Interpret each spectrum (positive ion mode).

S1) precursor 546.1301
69.0342 : 12 "C4H5O+", 74.0971 : 7 "C4H12N+", 81.0341 : 8 "C5H5O+", 85.0290 : 31 "C4H5O2+", 91.0395 : 6 "C3H7O3+", 97.0289 : 41 "C5H5O2+", 109.0288 : 16 "C6H5O2+", 127.0392 : 100 "C6H7O3+", 129.0184 : 56 "C5H5O4+", 145.0497 : 35 "C6H9O4+", 147.0289 : 26 "C5H7O5+", 157.0133 : 15 "C6H5O5+", 175.0238 : 10 "C6H7O6+", 218.1570 : 8, 218.1591 : 20, 218.1886 : 7, 218.1898 : 12, 218.1911 : 9, 255.0501 : 7 "C11H11O7+", 273.0605 : 26 "C11H13O8+", 301.0555 : 14 "C12H13O9+", 319.0660 : 13 "C12H15O10+"
Interpretation: Tentative composition C18H28NO18+. Estimated probability 0.60. RT = 118 s

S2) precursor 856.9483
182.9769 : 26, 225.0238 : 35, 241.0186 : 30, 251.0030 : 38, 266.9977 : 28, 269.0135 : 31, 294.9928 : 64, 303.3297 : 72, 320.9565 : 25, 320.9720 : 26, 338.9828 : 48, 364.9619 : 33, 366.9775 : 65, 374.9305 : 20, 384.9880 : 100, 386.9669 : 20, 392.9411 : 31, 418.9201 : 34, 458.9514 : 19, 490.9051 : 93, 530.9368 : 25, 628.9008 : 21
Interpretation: Unknown. RT = 126 s

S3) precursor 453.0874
69.0342 : 85 "C4H5O+", 70.0375 : 4, 87.0446 : 64 "C4H7O2+", 105.0550 : 9 "C4H9O3+", 111.0080 : 10 "C5H3O3+", 115.0393 : 16 "C5H7O3+", 129.0184 : 100 "C5H5O4+", 130.0218 : 5, 139.0027 : 17, 147.0289 : 17 "C5H7O5+", 155.0340 : 20 "C7H7O4+", 157.0133 : 28 "C6H5O5+", 197.0446 : 20 "C9H9O5+", 215.0551 : 34 "C9H11O6+", 216.0585 : 3, 225.0395 : 6 "C10H9O6+", 233.0657 : 6 "C9H13O7+", 243.0500 : 39 "C10H11O7+", 244.0535 : 4, 261.0606 : 22 "C10H13O8+"
Interpretation: Likely formula C16H20O15 ([M+H]+, ion C16H21O15+). Estimated probability 0.81. RT = 139 s

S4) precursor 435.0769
69.0342 : 100 "C4H5O+", 87.0446 : 69 "C4H7O2+", 105.0551 : 6 "C4H9O3+", 111.0080 : 12 "C5H3O3+", 115.0393 : 11 "C5H7O3+", 129.0185 : 77 "C5H5O4+", 139.0027 : 24, 147.0289 : 7 "C5H7O5+", 155.0340 : 28 "C7H7O4+", 157.0133 : 35 "C6H5O5+", 197.0446 : 18 "C9H9O5+", 199.0603 : 3, 215.0552 : 25 "C9H11O6+", 225.0395 : 8 "C10H9O6+", 233.0657 : 3, 243.0501 : 25 "C10H11O7+", 243.9878 : 4, 261.0607 : 9 "C10H13O8+", 261.9983 : 9
Interpretation: Tentative composition C16H19O14+. Class: Carboxylic acids and derivatives. Estimated probability 0.74. RT = 139 s

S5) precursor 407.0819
69.0342 : 63 "C4H5O+", 87.0446 : 42 "C4H7O2+", 105.0550 : 5 "C4H9O3+", 111.0080 : 10 "C5H3O3+", 115.0393 : 7 "C5H7O3+", 129.0184 : 100 "C5H5O4+", 139.0027 : 5, 145.0347 : 4, 147.0289 : 7 "C5H7O5+", 155.0340 : 52 "C7H7O4+", 157.0133 : 9 "C6H5O5+", 173.0446 : 5 "C7H9O5+", 185.0660 : 5 "C5H13O7+", 195.0504 : 7 "C6H11O7+", 197.0446 : 24 "C9H9O5+", 213.0609 : 5 "C6H13O8+", 215.0551 : 30 "C9H11O6+", 219.1383 : 6, 233.0657 : 6 "C9H13O7+", 239.0401 : 6 "C7H11O9+", 243.0501 : 13 "C10H11O7+", 261.0605 : 15 "C10H13O8+"
Interpretation: Tentative composition C15H19O13+. Estimated probability 0.81. RT = 140 s

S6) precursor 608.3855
87.0446 : 11 "C4H7O2+", 89.0602 : 100 "C4H9O2+", 133.0861 : 49, 177.1122 : 7, 219.1593 : 5, 219.1613 : 10, 219.1906 : 3, 219.1918 : 4, 219.1931 : 3, 303.3302 : 4
Interpretation: C26H54O14, [M+NH4]+: HO-PEG13-OH or an isomer (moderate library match). OCCOCCOCCOCCOCCOCCOCCOCCOCCOCCOCCOCCOCCO. RT = 643 s

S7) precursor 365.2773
80.9484 : 10, 126.0528 : 100 "C4H9NNaO2+", 138.0551 : 4, 240.2323 : 38 "C15H30NO+", 241.2357 : 8, 262.2143 : 65 "C15H29NNaO+", 263.2176 : 9, 303.3296 : 25, 307.2720 : 99 "C17H36N2NaO+ (loss of C2H2O2)", 308.2754 : 11, 365.2776 : 60 "C19H38N2NaO3+ (precursor)"
Interpretation: [M+Na]+ of C19H38N2O3: Lauramidopropyl betaine, CCCCCCCCCCCC(=O)NCCC[N+](C)(C)CC(=O)[O-], or an isomer much like it. Class: Carboxylic acids and derivatives. Estimated probability 0.92. RT = 1646 s.
Ranked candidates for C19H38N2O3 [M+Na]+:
Lauramidopropyl betaine, CCCCCCCCCCCC(=O)NCCC[N+](C)(C)CC(=O)[O-]: 0.92
something else: 0.08

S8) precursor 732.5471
57.0342 : 5 "C3H5O+", 59.0499 : 100 "C3H7O+", 89.0602 : 4 "C4H9O2+ from *COC(C)CO", 115.0757 : 4, 117.0913 : 28 "C6H13O2+", 175.1330 : 4, 303.3282 : 7, 303.3309 : 24
Interpretation: C36H74O13, seen as [M+NH4]+; assigned to PPG (12), CC(O)COC(C)COC(C)COC(C)COC(C)COC(C)COC(C)COC(C)COC(C)COC(C)COC(C)COC(C)CO. Class: Organooxygen compounds. Estimated probability 0.90. RT = 1742 s.
Ranked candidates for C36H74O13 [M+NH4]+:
PPG (12), CC(O)COC(C)COC(C)COC(C)COC(C)COC(C)COC(C)COC(C)COC(C)COC(C)COC(C)COC(C)CO: 0.90
something else: 0.10

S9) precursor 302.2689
57.0706 : 3 "C4H9+", 70.0658 : 2 "C4H8N+", 71.0862 : 2 "C5H11+", 73.0291 : 18 "C3H5O2+", 85.1018 : 1, 88.0762 : 10 "C4H10NO+", 102.0918 : 4 "C5H12NO+", 116.0709 : 1, 134.0813 : 3 "C5H12NO3+", 212.2374 : 2 "C14H30N+ (loss of C3H6O3)", 219.1141 : 1, 230.2480 : 15 "C14H32NO+ (loss of C3H4O2)", 231.2513 : 2, 256.2635 : 30 "C16H34NO+ (loss of CH2O2)", 257.2669 : 5, 284.2585 : 3 "C17H34NO2+ (loss of H2O)", 302.2690 : 100 "C17H36NO3+ (precursor)"
Interpretation: Likely formula C17H35NO3 ([M+H]+, ion C17H36NO3+). Estimated probability 0.75. RT = 1764 s

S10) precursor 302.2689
57.0706 : 3 "C4H9+", 70.0658 : 2 "C4H8N+", 71.0862 : 2 "C5H11+", 73.0291 : 16 "C3H5O2+", 88.0763 : 8 "C4H10NO+", 95.0861 : 1 "C7H11+", 102.0918 : 3 "C5H12NO+", 109.1016 : 1, 134.0814 : 3 "C5H12NO3+", 187.1119 : 2, 212.2374 : 1 "C14H30N+ (loss of C3H6O3)", 219.1160 : 3, 219.1176 : 3, 230.2480 : 14 "C14H32NO+ (loss of C3H4O2)", 231.2513 : 1, 255.1745 : 1, 256.2636 : 29 "C16H34NO+ (loss of CH2O2)", 257.1900 : 1, 257.2669 : 4, 283.1694 : 1, 284.2586 : 3 "C17H34NO2+ (loss of H2O)", 302.2690 : 100 "C17H36NO3+ (precursor)"
Interpretation: Likely formula C17H35NO3 ([M+H]+, ion C17H36NO3+). Estimated probability 0.73. RT = 1792 s

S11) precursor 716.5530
64.9781 : 5, 74.0971 : 5, 87.0446 : 5 "C4H7O2+", 89.0602 : 100 "C4H9O2+", 133.0861 : 58, 177.1122 : 11, 219.1302 : 17, 219.1622 : 5, 303.3288 : 3
Interpretation: Likely formula C36H74O12 ([M+NH4]+, ion C36H78NO12+). Class: Organooxygen compounds. Estimated probability 0.93. RT = 1826 s.
Ranked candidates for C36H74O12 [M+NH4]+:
CCCCCCCCCCCCCCOCCOCCOCCOCCOCCOCCOCCOCCOCCOCCOCCO: 0.30
something else: 0.70

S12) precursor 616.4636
57.0706 : 16 "C4H9+", 71.0862 : 21 "C5H11+", 73.0654 : 7 "C4H9O+", 74.0971 : 4, 83.0861 : 4 "C6H11+", 85.1018 : 23 "C6H13+", 87.0446 : 5 "C4H7O2+", 89.0603 : 100 "C4H9O2+", 117.0913 : 4 "C6H13O2+", 133.0861 : 44, 177.1123 : 11, 219.1629 : 5, 219.1645 : 7
Interpretation: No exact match. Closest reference: Polidocanol, CCCCCCCCCCCCOCCOCCOCCOCCOCCOCCOCCOCCOCCO ([M+NH4]+ 600.4681), shifted by +15.9949 (+O). Ion C30H66NO11+, neutral C30H62O11. Suggests an extra oxygen (hydroxylated or oxidized form). Treat the relationship as a lead only. RT = 1877 s

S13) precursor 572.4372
57.0706 : 13 "C4H9+", 71.0862 : 16 "C5H11+", 73.0654 : 5 "C4H9O+", 74.0971 : 6, 85.1018 : 20 "C6H13+", 87.0446 : 5 "C4H7O2+", 89.0602 : 100 "C4H9O2+", 90.0636 : 4, 133.0861 : 42, 177.1123 : 9, 219.8391 : 5, 219.8425 : 4
Interpretation: Ion formula C28H62NO10+; adduct and structure open. Estimated probability 1.00. RT = 1879 s

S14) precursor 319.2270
69.0706 : 4, 89.0603 : 4, 95.0860 : 3 "C7H11+", 109.1016 : 10 "C8H13+", 139.0755 : 7 "C8H11O2+", 147.1169 : 9 "C11H15+", 149.0963 : 14 "C10H13O+", 151.1119 : 4 "C10H15O+", 163.1483 : 4 "C12H19+", 165.1276 : 17 "C11H17O+", 191.1432 : 15 "C13H19O+", 195.1018 : 3, 203.1433 : 3 "C14H19O+", 217.1589 : 7 "C15H21O+", 219.1641 : 5, 219.1659 : 4, 245.2265 : 3 "C18H29+ (loss of C2H2O3)", 255.2109 : 28 "C19H27+ (loss of CH2O2 + H2O)", 256.2142 : 6, 273.2214 : 18 "C19H29O+ (loss of CH2O2)", 301.2162 : 7 "C20H29O2+ (loss of H2O)", 319.2269 : 100 "C20H31O3+ (precursor)"
Interpretation: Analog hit: 7-hydroxy-1,4a-dimethyl-9-oxo-7-propan-2-yl-2,3,4,4b,5,6,10,10a-octahydrophenanthrene-1-carboxylic acid | CC(C)C1(O)C=C2C(=O)CC3C(C)(C(=O)O)CCCC3(C)C2CC1 | [M+H-H2O]+ | delta +2.0157 | +H2. That gives C20H31O3+. The scaffold is a hypothesis. RT = 1887 s

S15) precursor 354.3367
55.0550 : 14 "C4H7+", 57.0706 : 50 "C4H9+", 67.0549 : 22 "C5H7+", 69.0706 : 87 "C5H9+", 71.0862 : 41 "C5H11+", 73.0475 : 14, 81.0705 : 52 "C6H9+", 83.0862 : 100 "C6H11+", 85.1018 : 21 "C6H13+", 91.0579 : 65, 93.0372 : 27, 95.0861 : 48 "C7H11+", 97.1017 : 100 "C7H13+", 109.1016 : 36 "C8H13+", 111.1172 : 59 "C8H15+", 121.1015 : 16 "C9H13+", 123.1171 : 18 "C9H15+", 125.1328 : 16 "C9H17+", 133.1014 : 14, 135.1170 : 13 "C10H15+", 161.1326 : 16 "C12H17+", 285.0098 : 28
Interpretation: Tentative composition C22H44NO2+. Estimated probability 0.57. RT = 1894 s

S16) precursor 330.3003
57.0706 : 2 "C4H9+", 70.0658 : 2 "C4H8N+", 71.0862 : 2 "C5H11+", 73.0291 : 17 "C3H5O2+", 80.9484 : 1, 85.1018 : 1 "C6H13+", 88.0763 : 8 "C4H10NO+", 102.0918 : 2 "C5H12NO+", 133.1014 : 3, 134.0814 : 2 "C5H12NO3+", 175.1119 : 1, 203.1068 : 1, 240.2687 : 1 "C16H34N+ (loss of C3H6O3)", 258.2793 : 13 "C16H36NO+ (loss of C3H4O2)", 259.2826 : 1, 284.2949 : 26 "C18H38NO+ (loss of CH2O2)", 285.2982 : 5, 303.3290 : 1, 312.2898 : 3 "C19H38NO2+ (loss of H2O)", 330.3003 : 100 "C19H40NO3+ (precursor)"
Interpretation: Ion formula C19H40NO3+; adduct and structure open. Estimated probability 0.97. RT = 1896 s

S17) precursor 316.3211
57.0706 : 4 "C4H9+", 62.9824 : 4, 70.0658 : 2, 71.0862 : 4 "C5H11+", 85.1018 : 2 "C6H13+", 88.0763 : 20, 106.0867 : 34, 107.0900 : 1, 154.9693 : 2, 187.0755 : 4, 187.1119 : 18, 188.1152 : 2, 199.1119 : 2, 212.9724 : 3, 219.1651 : 2, 219.1667 : 5, 227.1432 : 3, 255.2319 : 2, 269.1901 : 2, 271.2058 : 2, 299.2007 : 2, 316.3211 : 100 "C19H42NO2+ (precursor)"
Interpretation: Ion formula C19H42NO2+; adduct and structure open. Estimated probability 1.00. RT = 1902 s

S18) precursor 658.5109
74.0971 : 21, 87.0446 : 8 "C4H7O2+", 89.0603 : 100 "C4H9O2+", 133.0861 : 60, 177.1123 : 14, 303.3297 : 9
Interpretation: Ion formula C33H72NO11+; adduct and structure open. Class: Organooxygen compounds. Estimated probability 0.97. RT = 1951 s

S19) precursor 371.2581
71.0498 : 4, 89.0602 : 14, 91.0579 : 8, 133.1013 : 100, 134.1047 : 6, 151.1118 : 9 "C10H15O+", 153.0911 : 21 "C9H13O2+", 173.1326 : 13 "C13H17+", 175.1118 : 13 "C12H15O+", 175.1483 : 20 "C13H19+", 201.1275 : 5 "C14H17O+", 219.1501 : 4, 229.1224 : 18 "C15H17O2+", 241.1587 : 36 "C17H21O+", 242.1621 : 5, 283.2057 : 5 "C20H27O+ (loss of C4H8O2)", 285.0096 : 5, 311.2005 : 4 "C21H27O2+ (loss of C3H8O)", 329.2111 : 86 "C21H29O3+ (loss of C3H6)", 330.2145 : 16, 371.2582 : 5 "C24H35O3+ (precursor)"
Interpretation: Ion formula C24H35O3+; adduct and structure open. Estimated probability 0.95. RT = 2009 s

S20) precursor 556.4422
87.0446 : 3, 89.0603 : 100 "C4H9O2+", 133.0861 : 59, 177.1123 : 13, 371.2276 : 4
Interpretation: Likely formula C28H58O9 ([M+NH4]+, ion C28H62NO9+). Estimated probability 0.96. RT = 2016 s.
Ranked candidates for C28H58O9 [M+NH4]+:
Octaethylene glycol monododecyl ether, CCCCCCCCCCCCOCCOCCOCCOCCOCCOCCOCCOCCO: 0.62
something else: 0.38

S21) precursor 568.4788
57.0706 : 26 "C4H9+", 59.0499 : 7 "C3H7O+", 71.0862 : 22 "C5H11+", 73.0655 : 6 "C4H9O+", 74.0971 : 28, 85.1018 : 17 "C6H13+", 87.0447 : 14 "C4H7O2+", 89.0603 : 100, 99.1173 : 4, 103.0394 : 65 "C4H7O3+", 103.0758 : 7 "C5H11O2+", 117.0913 : 4, 131.0705 : 5 "C6H11O3+", 133.0861 : 49, 147.0653 : 7 "C6H11O4+", 177.1123 : 11, 217.8005 : 9, 217.8041 : 3, 217.8054 : 5, 217.8067 : 4
Interpretation: Ion formula C30H66NO8+; adduct and structure open. Class: Organooxygen compounds. Estimated probability 0.97. RT = 2054 s

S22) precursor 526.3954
57.0706 : 28 "C4H9+", 59.0499 : 10 "C3H7O+", 71.0862 : 28 "C5H11+", 73.0655 : 7 "C4H9O+", 74.0971 : 28, 75.1004 : 3, 85.1018 : 19 "C6H13+", 87.0447 : 15 "C4H7O2+", 89.0603 : 100 "C4H9O2+", 103.0394 : 74 "C4H7O3+", 103.0758 : 14 "C5H11O2+", 107.0707 : 4, 117.0913 : 5 "C6H13O2+", 131.0705 : 6 "C6H11O3+", 133.0861 : 49, 147.0653 : 6 "C6H11O4+", 177.1123 : 11, 303.3300 : 6, 327.2015 : 4
Interpretation: Ion formula C26H56NO9+; adduct and structure open. Class: Carboxylic acids and derivatives. Estimated probability 0.96. RT = 2063 s

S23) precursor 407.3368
57.0706 : 28 "C4H9+", 71.0862 : 29 "C5H11+", 73.0654 : 4 "C4H9O+", 85.1018 : 21 "C6H13+", 89.0603 : 100, 90.0636 : 3, 133.0861 : 28, 360.3237 : 10, 388.3394 : 5
Interpretation: C22H46O6, [M+H]+: Laureth-5 or an isomer (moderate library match). O(CCCCCCCCCCCC)CCOCCOCCOCCOCCO Chain, branch and double-bond positions are not determined. RT = 2070 s

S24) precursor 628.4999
57.0706 : 11 "C4H9+", 71.0862 : 17 "C5H11+", 73.0655 : 4, 74.0971 : 6, 85.1018 : 8 "C6H13+", 87.0447 : 6 "C4H7O2+", 89.0603 : 100 "C4H9O2+", 117.0913 : 4, 133.0862 : 48, 177.1123 : 9, 218.0488 : 4, 218.0508 : 12 "C4H12NO9+", 218.0544 : 5, 218.0557 : 7, 218.0569 : 5, 288.9221 : 3, 303.3289 : 3
Interpretation: Ion formula C32H70NO10+; adduct and structure open. Estimated probability 0.99. RT = 2086 s

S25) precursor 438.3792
89.0603 : 100, 90.0637 : 3, 133.0861 : 68, 151.0966 : 6 "C6H15O4+", 177.1123 : 10, 195.1229 : 6 "C8H19O5+", 239.1490 : 25 "C10H23O6+", 303.3293 : 3
Interpretation: Likely formula C23H48O6 ([M+NH4]+, ion C23H52NO6+). Class: Organooxygen compounds. Estimated probability 0.90. RT = 2144 s.
Ranked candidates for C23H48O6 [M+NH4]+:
2-[2-[2-[2-(2-tridecoxyethoxy)ethoxy]ethoxy]ethoxy]ethanol, CCCCCCCCCCCCCOCCOCCOCCOCCOCCO: 0.13
CCCCCCCCCCCC(C)OCCOCCOCCOCCOCCO (in silico): 0.08
CCCCCCCC(CCCCC)OCCOCCOCCOCCOCCO: 0.03
something else: 0.76

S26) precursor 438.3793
74.0971 : 5, 80.9485 : 4, 89.0603 : 100, 133.0861 : 64, 134.0895 : 3, 151.0967 : 5 "C6H15O4+", 177.1123 : 8, 195.1229 : 4 "C8H19O5+", 196.9800 : 4, 219.1594 : 3, 219.1606 : 10 "C11H23O4+", 219.1623 : 16, 219.1646 : 3, 239.1491 : 18 "C10H23O6+", 303.3289 : 5
Interpretation: Likely formula C23H48O6 ([M+NH4]+, ion C23H52NO6+). Class: Organooxygen compounds. Estimated probability 0.90. RT = 2175 s.
Ranked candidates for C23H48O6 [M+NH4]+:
2-[2-[2-[2-(2-tridecoxyethoxy)ethoxy]ethoxy]ethoxy]ethanol, CCCCCCCCCCCCCOCCOCCOCCOCCOCCO: 0.19
CCCCCCCCCCCC(C)OCCOCCOCCOCCOCCO (in silico): 0.13
something else: 0.68

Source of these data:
Mass spectrometer: Q Exactive HF
Study design: Top-down proteomics of venoms from twelve Turkish viper species. Each venom was analysed native and after reduction with TCEP to characterise venom proteoforms including disulfide-bonded ones.
Run type: blank
Dataset: Top-down venomics of 12 turkish viper species
Tags: Venom, Top-down proteomics, Top-down venomics
MassIVE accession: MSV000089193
